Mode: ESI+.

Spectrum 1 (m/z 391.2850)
strong (>30%): 133.0995 145.1019 [C11H13+] 147.1164 [C11H15+] 159.1171 [C12H15+] 161.1330 [C12H17+] 187.1466 199.1485 [C15H19+] 201.1637 [C15H21+] 215.1798 [C16H23+] 309.2585 [C23H33+ loss of CH6O4] 327.2683 [C23H35O+ loss of CH2O2 + H2O] 337.2523 [C24H33O+ loss of 3 H2O] 355.2642 [C24H35O2+ loss of 2 H2O] 356.2660 373.2736 [C24H37O3+ loss of H2O]
medium (5-30%): 135.1170 [C10H15+] 173.1317 [C13H17+] 328.2733
Interpretation: Neutral formula C24H38O4 ([M+H]+); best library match 12-Ketolithocholic acid, SMILES CC(CCC(=O)O)C1CCC2C3CCC4CC(O)CCC4(C)C3CC(=O)C12C. tR 5.7 min.

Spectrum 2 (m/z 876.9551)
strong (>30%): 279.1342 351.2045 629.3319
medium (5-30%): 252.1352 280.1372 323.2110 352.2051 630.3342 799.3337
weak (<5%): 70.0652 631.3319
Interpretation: No annotation. tR 4.3 min.

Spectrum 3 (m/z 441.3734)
strong (>30%): 95.0855 [C7H11+] 107.0854 [C8H11+] 109.1012 [C8H13+] 121.1011 [C9H13+] 133.1013 [C10H13+] 135.1168 [C10H15+] 147.1168 [C11H15+] 149.1326 [C11H17+] 161.1327 [C12H17+] 163.1484 [C12H19+] 175.1481 [C13H19+] 177.1638 [C13H21+] 189.1640 [C14H21+] 201.1642 [C15H21+] 203.1798 [C15H23+] 215.1796 [C16H23+] 229.1955 [C17H25+] 423.3631 [C30H47O+ loss of H2O]
Interpretation: [M+H]+, C30H48O2, CC1(C)C=CC2(C)CCC3(C)C(=CCC4C5(C)CCC(O)C(C)(CO)C5CCC43C)C2C1, Soyaspongenol C [level 2]. tR 7.5 min.

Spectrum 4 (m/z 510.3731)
strong (>30%): 142.0271 [C2H9NO4P+] 147.1170 [C11H15+] 161.1333 [C12H17+] 369.3522 [C27H45+ (piece *C1CCC2(C)C(=CCC3C2CCC2(C)C(C(C)CCCC(C)C)CCC32)C1)]
medium (5-30%): 95.0858 [C7H11+] 109.1022 [C8H13+] 121.0999 133.1014 [C10H13+] 135.1180 149.1339 175.1487 [C13H19+] 201.1655 215.1814 217.1986 219.2087 243.2125 370.3571 371.3535
Interpretation: [M+H]+ of C29H52NO4P; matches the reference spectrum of CC(C)CCCC(C)C1CCC2C3CC=C4CC(OP(=O)(O)OCCN)CCC4(C)C3CCC12C. tR 8.0 min.

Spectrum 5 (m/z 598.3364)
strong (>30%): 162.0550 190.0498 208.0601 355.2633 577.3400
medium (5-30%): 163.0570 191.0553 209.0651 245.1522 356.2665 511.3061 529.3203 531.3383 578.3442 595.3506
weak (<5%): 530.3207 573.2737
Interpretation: Unassigned. tR 6.1 min.

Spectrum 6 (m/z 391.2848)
strong (>30%): 133.1013 [C10H13+] 159.1174 [C12H15+] 355.2637 [C24H35O2+ loss of 2 H2O]
medium (5-30%): 105.0703 [C8H9+] 119.0853 [C9H11+] 121.1009 [C9H13+] 135.1175 [C10H15+] 145.1003 [C11H13+] 147.1165 [C11H15+] 161.1309 173.1317 [C13H17+] 177.1283 [C12H17O+] 195.1382 [C12H19O2+] 199.1497 213.1639 [C16H21+] 337.2529 [C24H33O+ loss of 3 H2O] 356.2669 373.2754
Interpretation: Likely formula C24H38O4 ([M+H]+, ion C24H39O4+). tR 5.2 min.
Candidates, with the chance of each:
  CC(CCC(=O)O)C1CCC2C3CC(=O)C4CC(O)CCC4(C)C3CCC12C as [M+H]+: 16%
  3beta,7beta-Dihydroxychol-5-en-24-oic Acid, CC(CCC(=O)O)C1CCC2C3C(O)C=C4CC(O)CCC4(C)C3CCC12C as [M+H]+: 6%
  Muricholic acid, CC(CCC(=O)O)C1CCC2C3C(O)C(O)C4CC(O)CCC4(C)C3CCC12C as [M+H-H2O]+: 4%
  12alpha-hydroxy-3-oxo-5beta-cholan-24-oate, CC(CCC(=O)O)C1CCC2C3CCC4CC(=O)CCC4(C)C3CC(O)C12C as [M+H]+: 4%
  something else: 70%

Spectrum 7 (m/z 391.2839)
strong (>30%): 145.1018 [C11H13+] 215.1809 309.2581 [C23H33+ loss of CH6O4] 337.2558 355.2654
medium (5-30%): 121.1013 [C9H13+] 147.1176 [C11H15+] 149.1328 [C11H17+] 159.1167 [C12H15+] 161.1326 [C12H17+] 163.1483 [C12H19+] 199.1474 [C15H19+] 201.1636 [C15H21+] 202.1671 213.1656 310.2621 338.2563 356.2639
Interpretation: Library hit: 12-Ketolithocholic acid; C24H38O4; [M+H]+; C1(=O)CC2C(CCC3CC(O)CCC32C)C2CCC(C(C)CCC(=O)O)C12C. No standard was run, so an isomer is possible. tR 6.0 min.

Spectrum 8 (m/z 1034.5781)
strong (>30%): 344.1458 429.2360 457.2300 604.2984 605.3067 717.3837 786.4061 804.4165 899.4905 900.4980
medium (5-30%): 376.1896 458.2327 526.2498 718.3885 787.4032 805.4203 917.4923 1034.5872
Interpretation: Unassigned. tR 5.0 min.

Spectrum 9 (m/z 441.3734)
strong (>30%): 95.0854 [C7H11+] 107.0854 [C8H11+] 109.1013 [C8H13+] 121.1007 [C9H13+] 133.1012 [C10H13+] 135.1167 [C10H15+] 147.1170 [C11H15+] 149.1320 [C11H17+] 161.1328 [C12H17+] 163.1480 [C12H19+] 175.1486 [C13H19+] 177.1641 [C13H21+] 189.1643 [C14H21+] 201.1638 [C15H21+] 203.1797 [C15H23+] 215.1796 [C16H23+] 229.1952 [C17H25+] 423.3628 [C30H47O+ loss of H2O]
Interpretation: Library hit: Soyaspongenol C; C30H48O2; [M+H]+; C1CC2(C)C=CC(C)(C)CC2C2=CCC3C4(C)CCC(O)C(C)(CO)C4CCC3(C)C12C. tR 7.5 min.

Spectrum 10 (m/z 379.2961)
strong (>30%): 147.0807 [C10H11O+] 163.0751 [C10H11O2+] 175.0753 [C11H11O2+] 245.1903 [C17H25O+] 273.1858 344.2590 [C22H34NO2+ loss of H2O + NH3] 361.2858 [C22H37N2O2+ loss of H2O]
medium (5-30%): 151.0757 [C9H11O2+] 157.1012 [C12H13+] 161.0967 [C11H13O+] 175.1109 [C12H15O+] 185.0956 [C13H13O+] 189.0910 [C12H13O2+] 203.1069 [C13H15O2+] 227.1792 255.1741 345.2614 362.2896
Interpretation: Best ion formula, uncertain: C22H39N2O3+. tR 5.1 min.

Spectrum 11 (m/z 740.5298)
strong (>30%): 185.1283 [C9H17N2O2+] 284.1976 [C14H26N3O3+] 397.2809 510.3655 [C26H48N5O5+]
medium (5-30%): 86.0963 [C5H12N+] 157.1345 [C8H17N2O+] 185.1655 [C10H21N2O+] 213.1598 [C11H21N2O2+] 227.1757 [C12H23N2O2+] 231.1707 [C11H23N2O3+] 285.2009 326.2451 369.2870 [C19H37N4O3+] 398.2855 496.3490 [C25H46N5O5+] 511.3705 609.4350 610.4397
Interpretation: Likely formula C37H69N7O8 ([M+H]+, ion C37H70N7O8+). tR 4.7 min.

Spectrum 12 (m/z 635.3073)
strong (>30%): 337.1195 338.1219 [C14H18N4O6+•] 339.1340 [C19H19N2O4+] 340.1371 371.1608 [C20H23N2O5+] 462.2014 [C26H28N3O5+] 478.1967 [C26H28N3O6+] 603.2847
medium (5-30%): 86.0977 120.0804 [C8H10N+] 297.1233 [C17H17N2O3+] 369.1419 [C17H23NO8+•] 463.2083 [C23H31N2O8+] 479.2013 480.2112 510.2242 [C27H32N3O7+] 604.2814 635.3098 [precursor]
Interpretation: Likely formula C34H42N4O8 ([M+H]+, ion C34H43N4O8+). tR 4.6 min.
Candidates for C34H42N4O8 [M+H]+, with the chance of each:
  CCC1=C(C)C(Cc2[nH]c(C3c4[nH]c(CC5NC(=O)C(C)=C5CCO)c(C)c4C(=O)C3C(=O)OC)c(CCC(=O)O)c2C)NC1=O (in silico): 21%
  something else: 79%

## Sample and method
Organism: Mus musculus
MS platform: maXis
Study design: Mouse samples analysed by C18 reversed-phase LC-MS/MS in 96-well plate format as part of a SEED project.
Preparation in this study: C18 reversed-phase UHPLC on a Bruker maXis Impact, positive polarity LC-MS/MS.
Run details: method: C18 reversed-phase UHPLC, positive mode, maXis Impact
Dataset: SEED - select analysis files
Repository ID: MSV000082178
